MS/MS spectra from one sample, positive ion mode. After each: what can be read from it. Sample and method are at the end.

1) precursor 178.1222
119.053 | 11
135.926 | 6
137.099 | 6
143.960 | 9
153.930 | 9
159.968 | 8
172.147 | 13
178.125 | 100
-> No annotation. RT = 14.2 min

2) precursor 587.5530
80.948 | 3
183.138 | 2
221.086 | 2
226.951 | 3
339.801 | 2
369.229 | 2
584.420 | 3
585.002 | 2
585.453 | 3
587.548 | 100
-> Unassigned. RT = 14.2 min

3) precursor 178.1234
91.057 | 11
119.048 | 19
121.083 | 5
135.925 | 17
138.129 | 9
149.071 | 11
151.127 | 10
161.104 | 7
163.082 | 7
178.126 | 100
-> Unknown. RT = 14.1 min

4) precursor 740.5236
120.966 | 17
164.010 | 44 "C4H7NO4P+"
577.519 | 39 "C37H69O4+"
578.520 | 13
599.500 | 27 "C39H67O4+"
603.536 | 15 "C39H71O4+"
737.475 | 19
738.765 | 11
739.014 | 11
740.519 | 100 "precursor"
-> PE 36:4, C41H74NO8P, [M+H]+; phosphatidylethanolamine by its class-specific fragments. Only the total of carbons and double bonds is known. RT = 14.1 min

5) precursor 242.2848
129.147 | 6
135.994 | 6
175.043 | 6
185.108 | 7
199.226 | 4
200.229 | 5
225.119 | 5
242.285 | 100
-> Not annotated. RT = 14.1 min

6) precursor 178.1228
91.055 | 3
92.058 | 3
111.093 | 2
119.049 | 23 "C8H7O+ loss of C3H9N"
124.088 | 2
124.097 | 2
135.093 | 5
149.119 | 3 "C10H15N+•"
163.105 | 2
178.123 | 100 "precursor"
-> Likely formula C11H15NO ([M+H]+, ion C11H16NO+). Estimated probability 0.94. RT = 14.7 min

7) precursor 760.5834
184.073 | 100 "C5H15NO4P+"
758.569 | 20
760.585 | 16 "precursor"
-> Level 3: PC 34:1 | C42H82NO8P | [M+H]+. RT = 14.6 min

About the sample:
Instrument: maXis
Run type: pooled QC
Project: CalTech murine model autism study
Accession: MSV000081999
